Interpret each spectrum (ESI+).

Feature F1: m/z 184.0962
67.0542 <1>
72.0806 <4> = C4H10N+
79.0540 <1>
81.0697 <3> = C6H9+
83.0489 <2>
93.0696 <2> = C7H9+
97.0281 <1>
97.0646 <5> = C6H9O+
100.0391 <1>
100.0754 <1>
107.0488 <1>
111.0801 <3> = C7H11O+
113.0232 <1>
114.0911 <1>
115.0387 <1>
121.0645 <4> = C8H9O+
121.1009 <3>
123.1165 <1>
124.0754 <3> = C7H10NO+
125.0231 <2> = C6H5O3+
125.0594 <36> = C7H9O2+
126.0627 <2>
138.0908 <1>
139.0750 <47> = C8H11O2+
140.0784 <2>
141.0416 <1>
142.0495 <5> = C6H8NO3+
142.0859 <4> = C7H12NO2+
148.0750 <1>
149.0595 <1>
157.0855 <6> = C8H13O3+
166.0858 <13> = C9H12NO2+
167.0698 <25> = C9H11O3+
167.1061 <2>
168.0731 <1>
184.0963 <100> = precursor
Result: Ion C9H14NO3+, likely [M+H]+ of C9H13NO3; structure open. Retention 3.9 min.
Structure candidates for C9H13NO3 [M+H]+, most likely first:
- 15% 3-Aipta, CC(=O)C1=C(O)C(C(C)C)NC1=O
- 85% something else

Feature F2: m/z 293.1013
69.0334 <6> = C4H5O+
169.0642 <2> = C12H9O+
173.0957 <1>
175.0746 <1>
188.0825 <2>
191.1061 <5> = C12H15O2+
197.0594 <3> = C13H9O2+
198.0669 <2>
201.0904 <9> = C13H13O2+
203.1061 <6> = C13H15O2+
211.0747 <4> = C14H11O2+
213.0903 <4> = C14H13O2+
214.0621 <1>
215.0695 <2> = C13H11O3+
219.1008 <4>
225.0538 <3> = C14H9O3+
229.0853 <34> = C14H13O3+
230.0886 <3>
231.1009 <9> = C14H15O3+
239.0694 <7> = C15H11O3+
242.0564 <2>
243.0642 <2>
247.0957 <5>
257.0800 <100> = C15H13O4+
258.0835 <9>
270.0416 <1>
275.0906 <26> = C15H15O5+
275.1997 <1>
276.0941 <2>
288.0515 <1>
293.1011 <7> = precursor
Result: [M+H]+, C15H16O6, COc1cc(O)c2c(c1)C1=CC(O)C(O)CC1(C)OC2=O, Altenuene [level 2] Stereochemistry is not determined. Retention 4.0 min.

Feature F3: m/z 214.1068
57.0700 <11> = C4H9+
69.0698 <8> = C5H9+
70.0650 <3>
81.0697 <4>
85.0645 <7> = C5H9O+
86.0962 <9> = C5H12N+
95.0853 <2>
98.0233 <2>
102.0183 <2>
112.0754 <12> = C6H10NO+
116.0703 <6> = C5H10NO2+
128.0339 <10> = C5H6NO3+
129.0907 <2>
139.0726 <2>
140.0338 <27> = C6H6NO3+
141.0373 <2>
142.0495 <6> = C6H8NO3+
143.0854 <2>
144.1014 <2>
151.0746 <3>
153.0905 <3>
154.0492 <3>
154.0858 <5> = C8H12NO2+
157.1005 <3>
168.1011 <2>
169.1007 <2>
171.0812 <2>
171.1136 <4>
172.0963 <100> = C8H14NO3+
173.0992 <5>
179.0696 <3>
185.1318 <2>
195.1161 <2>
196.0963 <39> = C10H14NO3+
197.0989 <2>
214.1073 <30> = precursor
Result: Composition C10H16NO4+; not identified further. Retention 3.7 min.

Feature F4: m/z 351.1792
95.0489 <26> = C6H7O+
99.0439 <19> = C5H7O2+
119.0853 <18> = C9H11+
123.0437 <67> = C7H7O2+
125.0594 <10> = C7H9O2+
133.1009 <18> = C10H13+
139.0387 <13> = C7H7O3+
145.1008 <10> = C11H13+
153.0543 <20> = C8H9O3+
155.0700 <20> = C8H11O3+
161.0957 <72> = C11H13O+
163.1113 <17> = C11H15O+
173.0956 <13> = C12H13O+
175.1114 <9> = C12H15O+
179.1062 <87> = C11H15O2+
195.1164 <14>
201.0904 <12> = C13H13O2+
209.1316 <11> = C16H17+
211.1108 <10>
213.1269 <11> = C15H17O+
223.1111 <20> = C16H15O+
227.1425 <15> = C16H19O+
229.1217 <18> = C15H17O2+
237.1267 <37> = C17H17O+
241.1216 <20> = C16H17O2+
255.1372 <66> = C17H19O2+
265.1216 <35> = C18H17O2+
269.1534 <9> = C18H21O2+
273.1480 <29> = C17H21O3+
283.1321 <67> = C18H19O3+
297.1480 <15> = C19H21O3+
301.1426 <100> = C18H21O4+
302.1453 <11>
315.1583 <27> = C19H23O4+
333.1685 <71> = C19H25O5+
351.1792 <35> = precursor
Result: Ion C19H27O6+, likely [M+H]+ of C19H26O6; structure open. Retention 3.8 min.
Structure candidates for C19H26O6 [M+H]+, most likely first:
- 7% COC(=O)C(C)=CCCC(C)=CCC1(CC(=O)O)CC(=O)CCC1=O
- 3% C=C(CCC(=O)O)C1CCC2(C)OC3=C(CC12)C(=O)C(OC)CC3O (in silico)
- 90% something else

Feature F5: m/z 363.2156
81.0697 <16> = C6H9+
87.0438 <11> = C4H7O2+
93.0696 <11> = C7H9+
95.0489 <26> = C6H7O+
95.0853 <12> = C7H11+
97.0646 <11> = C6H9O+
105.0696 <18> = C8H9+
107.0853 <22> = C8H11+
109.1009 <20> = C8H13+
119.0852 <23> = C9H11+
121.1008 <16> = C9H13+
123.0437 <52> = C7H7O2+
133.1009 <12> = C10H13+
137.0595 <16> = C8H9O2+
141.0543 <31> = C7H9O3+
145.1008 <44> = C11H13+
147.1164 <56> = C11H15+
150.0909 <14>
151.0749 <14> = C9H11O2+
157.1008 <12> = C12H13+
159.1164 <25> = C12H15+
168.1013 <15>
179.0699 <40> = C10H11O3+
179.1059 <10> = C11H15O2+
187.1478 <31> = C14H19+
197.0803 <100> = C10H13O4+
201.1629 <13> = C15H21+
205.1583 <15> = C14H21O+
259.1317 <11> = C16H19O3+
287.1633 <10> = C18H23O3+
309.1840 <18> = C21H25O2+
319.1523 <20> = C18H23O5+
327.1941 <36> = C21H27O3+
345.1298 <10>
345.2050 <26> = C21H29O4+
363.2170 <14> = precursor
Result: Composition C21H31O5+; not identified further. Retention 4.0 min.

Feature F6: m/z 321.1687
81.0333 <6> = C5H5O+
95.0489 <26> = C6H7O+
99.0438 <5> = C5H7O2+
119.0852 <10> = C9H11+
121.1009 <34> = C9H13+
123.0437 <55> = C7H7O2+
133.1007 <8> = C10H13+
141.0543 <31> = C7H9O3+
145.1008 <30> = C11H13+
159.0800 <5> = C11H11O+
161.0956 <30> = C11H13O+
163.1113 <100> = C11H15O+
164.1146 <6>
175.1112 <21> = C12H15O+
179.1062 <12> = C11H15O2+
181.1218 <60> = C11H17O2+
193.1219 <8> = C12H17O2+
197.1320 <7> = C15H17+
221.1323 <12> = C17H17+
223.1110 <7> = C16H15O+
225.1266 <20> = C16H17O+
231.0645 <35>
239.1423 <24> = C17H19O+
243.1373 <19> = C16H19O2+
249.1267 <18> = C18H17O+
257.1530 <35> = C17H21O2+
267.1372 <65> = C18H19O2+
268.1404 <6>
275.1637 <6> = C17H23O3+
277.0698 <15>
285.1477 <80> = C18H21O3+
286.1511 <7>
303.0491 <15>
303.1581 <87> = C18H23O4+
304.1613 <7>
321.1685 <82> = precursor
Result: Composition C18H25O5+; not identified further. Retention 3.8 min.

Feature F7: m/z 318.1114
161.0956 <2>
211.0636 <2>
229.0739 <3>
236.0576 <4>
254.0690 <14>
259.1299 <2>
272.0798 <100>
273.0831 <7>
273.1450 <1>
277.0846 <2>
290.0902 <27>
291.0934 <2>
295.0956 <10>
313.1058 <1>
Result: No annotation. Retention 3.9 min.

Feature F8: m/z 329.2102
67.0542 <9> = C5H7+
69.0698 <25> = C5H9+
81.0697 <17> = C6H9+
95.0489 <16> = C6H7O+
95.0852 <11> = C7H11+
105.0696 <15> = C8H9+
107.0852 <14> = C8H11+
109.0645 <11> = C7H9O+
109.1009 <42> = C8H13+
119.0852 <16> = C9H11+
121.1008 <9> = C9H13+
123.0437 <19> = C7H7O2+
133.1007 <19> = C10H13+
135.0437 <24> = C8H7O2+
141.0542 <15> = C7H9O3+
145.1008 <18> = C11H13+
147.1164 <28> = C11H15+
157.1006 <10> = C12H13+
159.1162 <11> = C12H15+
161.0592 <12> = C10H9O2+
161.0956 <11> = C11H13O+
185.0957 <10> = C13H13O+
187.1476 <11> = C14H19+
189.0905 <100> = C12H13O2+
189.1632 <15> = C14H21+
203.1060 <11> = C13H15O2+
215.1059 <39> = C14H15O2+
221.1160 <15> = C13H17O3+
229.1215 <15> = C15H17O2+
253.1577 <12> = C18H21O+
255.1371 <12> = C17H19O2+
271.1684 <82> = C18H23O2+
273.1477 <17> = C17H21O3+
293.1892 <12> = C21H25O+
311.1991 <29> = C21H27O2+
329.2100 <98> = precursor
Result: Composition C21H29O3+; not identified further. Retention 3.7 min.

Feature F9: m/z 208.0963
55.0544 <35> = C4H7+
59.0493 <7> = C3H7O+
80.0492 <19> = C5H6N+
83.0489 <18> = C5H7O+
84.9594 <12>
93.0697 <4>
94.0649 <6> = C6H8N+
101.0595 <66> = C5H9O2+
105.0696 <3>
108.0441 <100> = C6H6NO+
109.0475 <4>
120.0804 <47> = C8H10N+
121.0646 <3>
121.1007 <3>
122.0597 <34> = C7H8NO+
131.0852 <3>
133.0645 <5> = C9H9O+
134.0959 <7> = C9H12N+
135.0437 <15> = C8H7O2+
143.9965 <6>
145.0644 <3>
147.0800 <4> = C10H11O+
148.0751 <18> = C9H10NO+
149.0954 <4> = C10H13O+
150.0909 <21> = C9H12NO+
151.0384 <7> = C8H7O3+
161.0956 <10>
162.0904 <23> = C10H12NO+
163.1111 <3>
166.0857 <3>
167.0697 <5> = C9H11O3+
180.1014 <60> = C10H14NO2+
181.1042 <4>
190.0849 <3>
191.1052 <3>
208.0962 <37> = precursor
Result: Composition C11H14NO3+; not identified further. Retention 3.7 min.

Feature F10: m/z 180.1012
55.0180 <9> = C3H3O+
67.0177 <11> = C4H3O+
79.0540 <6> = C6H7+
80.0492 <6> = C5H6N+
83.0125 <16> = C4H3O2+
83.0489 <7> = C5H7O+
84.0441 <7> = C4H6NO+
86.0961 <12>
91.0539 <6> = C7H7+
93.0696 <16> = C7H9+
95.0852 <8> = C7H11+
96.0441 <33> = C5H6NO+
97.0281 <24> = C5H5O2+
97.0645 <10> = C6H9O+
107.0852 <13> = C8H11+
110.0961 <11> = C7H12N+
111.0801 <16> = C7H11O+
115.0386 <22>
119.0852 <7> = C9H11+
120.0441 <6> = C7H6NO+
121.0644 <11> = C8H9O+
121.1008 <7> = C9H13+
124.0389 <70> = C6H6NO2+
125.0229 <18>
134.0959 <6> = C9H12N+
135.0800 <19> = C9H11O+
137.0831 <6>
138.0548 <7> = C7H8NO2+
138.0909 <70> = C8H12NO+
139.0386 <9>
139.0749 <18> = C8H11O2+
152.1065 <27> = C9H14NO+
153.0905 <22> = C9H13O2+
162.0907 <23> = C10H12NO+
163.0748 <36> = C10H11O2+
180.1013 <100> = precursor
Result: Tentative composition C10H14NO2+. Retention 3.9 min.

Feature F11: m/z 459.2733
85.0645 <10> = C5H9O+
95.0489 <10> = C6H7O+
95.0853 <9> = C7H11+
107.0853 <8> = C8H11+
109.0645 <12> = C7H9O+
109.1009 <10> = C8H13+
113.0593 <7> = C6H9O2+
121.0645 <12> = C8H9O+
123.0801 <15> = C8H11O+
125.0957 <8> = C8H13O+
135.0800 <8> = C9H11O+
143.1063 <9> = C8H15O2+
145.1009 <10> = C11H13+
161.0958 <9> = C11H13O+
173.0957 <12> = C12H13O+
199.1111 <10> = C14H15O+
213.1252 <9>
215.1422 <8> = C15H19O+
225.1271 <8> = C16H17O+
235.1460 <10>
281.1535 <8> = C19H21O2+
309.1840 <20> = C21H25O2+
311.1993 <8> = C21H27O2+
327.1944 <21> = C21H27O3+
335.1991 <8>
379.0785 <8>
387.2307 <10> = C27H31O2+
405.2408 <49> = C27H33O3+
406.2437 <9>
412.0990 <9>
423.2517 <100> = C27H35O4+
424.0999 <8>
424.2551 <19>
441.2621 <82> = C27H37O5+
442.2660 <17>
459.2733 <76> = precursor
Result: Composition C27H39O6+; not identified further. Retention 3.8 min.

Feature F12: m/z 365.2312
81.0697 <53> = C6H9+
93.0697 <19> = C7H9+
95.0489 <44> = C6H7O+
95.0853 <29> = C7H11+
99.0802 <45> = C6H11O+
105.0697 <22> = C8H9+
107.0853 <35> = C8H11+
109.1009 <100> = C8H13+
119.0852 <50> = C9H11+
121.1009 <42> = C9H13+
123.0437 <65> = C7H7O2+
125.0958 <17> = C8H13O+
127.1114 <18> = C8H15O+
133.1008 <41> = C10H13+
141.0543 <61> = C7H9O3+
145.1008 <34> = C11H13+
147.1164 <38> = C11H15+
159.1164 <21> = C12H15+
161.0956 <17> = C11H13O+
171.1164 <17> = C13H15+
185.0959 <16> = C13H13O+
185.1320 <16> = C14H17+
187.1478 <30> = C14H19+
189.1633 <53> = C14H21+
201.1632 <17> = C15H21+
203.1061 <23> = C13H15O2+
207.1740 <16> = C14H23O+
213.1268 <39>
221.1163 <53> = C13H17O3+
231.1374 <67> = C15H19O2+
249.1477 <95> = C15H21O3+
293.1895 <18> = C21H25O+
311.1994 <37> = C21H27O2+
329.2100 <80> = C21H29O3+
347.2204 <49> = C21H31O4+
365.2322 <16> = precursor
Result: Composition C21H33O5+; not identified further. Retention 3.8 min.

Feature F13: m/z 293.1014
81.0697 <1>
95.0853 <1>
123.0801 <1>
169.0640 <2> = C12H9O+
183.0800 <1> = C13H11O+
187.0749 <1> = C12H11O2+
189.0540 <3>
197.0592 <3> = C13H9O2+
198.0669 <4>
201.0904 <9> = C13H13O2+
205.0853 <1>
211.0749 <5> = C14H11O2+
213.0904 <7> = C14H13O2+
215.0696 <3> = C13H11O3+
217.0490 <1>
225.0540 <2> = C14H9O3+
229.0852 <17> = C14H13O3+
229.1180 <1>
230.0887 <2>
231.1009 <3> = C14H15O3+
233.0802 <3>
239.0695 <10> = C15H11O3+
242.0566 <1>
243.0641 <1>
247.0957 <1> = C14H15O4+
247.1310 <1>
249.0751 <4>
257.0801 <100> = C15H13O4+
258.0836 <9>
261.0385 <6>
275.0907 <34> = C15H15O5+
275.1220 <1>
275.2003 <2>
276.0940 <3>
293.1037 <2> = precursor
Result: Level 3: C15H16O6 | [M+H]+ | Altenuene or isomer | COc1cc(O)c2c(c1)C1=CC(O)C(O)CC1(C)OC2=O. Retention 3.8 min.

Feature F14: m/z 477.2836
67.0529 <5>
85.0631 <24>
95.0473 <7>
113.0576 <19>
123.0783 <11>
135.0782 <4>
149.0958 <6> = C10H13O+
161.0957 <6> = C11H13O+
173.0957 <6> = C12H13O+
225.1268 <5> = C16H17O+
243.1368 <5> = C16H19O2+
281.1533 <9>
293.1890 <5>
299.1638 <7> = C19H23O3+
309.1841 <11>
311.1995 <14> = C21H27O2+
327.1942 <12> = C21H27O3+
329.2117 <6>
335.1998 <13>
345.2046 <6> = C21H29O4+
353.2104 <6>
373.2003 <7> = C22H29O5+
387.2310 <9> = C27H31O2+
401.2307 <5> = C24H33O5+
405.2411 <31> = C27H33O3+
406.2441 <6>
422.2390 <5>
423.2516 <51> = C27H35O4+
424.2550 <9>
440.2498 <12>
441.2619 <100> = C27H37O5+
442.2653 <17>
458.2595 <8>
459.2723 <44> = C27H39O6+
460.2759 <7>
477.2836 <76> = precursor
Result: Composition C27H41O7+; not identified further. Retention 3.8 min.

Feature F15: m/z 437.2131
74.0972 <6>
247.1665 <1>
289.1773 <3>
316.0719 <2>
317.0755 <1>
317.1710 <3>
318.0783 <1>
319.1868 <6> = C17H28NaO4+
335.1823 <4>
357.2026 <6> = C20H30NaO4+
373.1981 <3>
383.1809 <1>
391.2082 <1>
400.1789 <2>
401.1926 <25>
402.1962 <3>
418.1877 <5>
419.2029 <100> = C21H32NaO7+
420.2060 <14>
437.2113 <67> = precursor
Result: Ion C21H34NaO8+, likely [M+Na]+ of C21H34O8; structure open. Retention 3.9 min.

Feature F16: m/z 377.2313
71.0490 <20> = C4H7O+
95.0489 <48> = C6H7O+
107.0853 <22> = C8H11+
109.1009 <26> = C8H13+
119.0852 <22> = C9H11+
121.1009 <21> = C9H13+
123.0437 <100> = C7H7O2+
125.0958 <28> = C8H13O+
127.1115 <16> = C8H15O+
133.1008 <23> = C10H13+
143.1062 <22> = C8H15O2+
145.1008 <63> = C11H13+
147.1164 <16> = C11H15+
155.0699 <31> = C8H11O3+
177.0882 <14>
185.1319 <14> = C14H17+
187.1477 <57> = C14H19+
195.1164 <14> = C15H15+
201.0905 <19> = C13H13O2+
201.1267 <16> = C14H17O+
205.1582 <47> = C14H21O+
213.1268 <28> = C15H17O+
219.1372 <17> = C14H19O2+
223.1114 <15>
241.1217 <21>
257.1530 <20> = C17H21O2+
273.1472 <39> = C17H21O3+
281.1888 <20> = C20H25O+
299.1998 <15> = C20H27O2+
309.1838 <31> = C21H25O2+
327.1944 <48> = C21H27O3+
341.1731 <19>
341.2104 <53> = C22H29O3+
359.1475 <35>
359.2206 <60> = C22H31O4+
377.2316 <25> = precursor
Result: Composition C22H33O5+; not identified further. Retention 3.9 min.

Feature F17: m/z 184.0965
67.0542 <1>
72.0806 <4> = C4H10N+
79.0540 <1>
81.0697 <4> = C6H9+
83.0490 <2> = C5H7O+
93.0697 <2> = C7H9+
95.0852 <1>
97.0282 <1>
97.0646 <4> = C6H9O+
100.0391 <1>
100.0754 <2> = C5H10NO+
107.0488 <1>
111.0801 <3> = C7H11O+
113.0231 <1>
114.0910 <1>
121.0646 <4> = C8H9O+
121.1008 <4>
123.1166 <1>
124.0753 <3> = C7H10NO+
125.0234 <1>
125.0594 <33> = C7H9O2+
126.0628 <1>
138.0909 <1>
139.0750 <42> = C8H11O2+
140.0783 <2>
141.0416 <1>
142.0495 <3> = C6H8NO3+
142.0858 <4> = C7H12NO2+
149.0593 <1>
149.0957 <1>
157.0856 <5> = C8H13O3+
166.0858 <11> = C9H12NO2+
167.0698 <24> = C9H11O3+
167.1062 <2>
168.0731 <1>
184.0964 <100> = precursor
Result: Composition C9H14NO3+; not identified further. Retention 3.8 min.

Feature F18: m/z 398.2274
58.0653 <1>
69.0698 <2>
72.0806 <2>
81.0696 <1>
95.0488 <1>
95.0852 <1>
107.0853 <2>
109.1009 <2>
119.0851 <1>
121.1010 <1>
123.0437 <1>
133.1009 <2>
138.0909 <2>
145.1007 <2>
147.1164 <2>
159.1164 <1>
187.1478 <2>
194.1039 <2>
197.1284 <3>
205.1579 <1>
206.1534 <25> = C13H20NO+
207.1568 <2>
243.1334 <15> = C11H19N2O4+
251.1747 <100> = C14H23N2O2+
252.1781 <9>
253.1540 <3>
257.1507 <1>
279.1695 <15> = C15H23N2O3+
280.1733 <1>
281.1493 <1>
297.1824 <1>
343.1886 <2>
361.1989 <3>
379.2089 <1>
380.2158 <3>
398.2267 <17> = precursor
Result: Ion C19H32N3O6+, likely [M+H]+ of C19H31N3O6; structure open. Retention 3.7 min.

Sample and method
Organism: Alternaria
Instrument: Q Exactive
Study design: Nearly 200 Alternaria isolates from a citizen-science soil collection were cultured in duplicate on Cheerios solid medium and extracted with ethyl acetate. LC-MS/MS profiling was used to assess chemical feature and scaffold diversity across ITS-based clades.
Material: fungal culture extract
Method: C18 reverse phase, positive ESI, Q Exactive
Extract: ethyl acetate
Time: 3 weeks
Project: Chemical and Genetic Fungal Diversity
MassIVE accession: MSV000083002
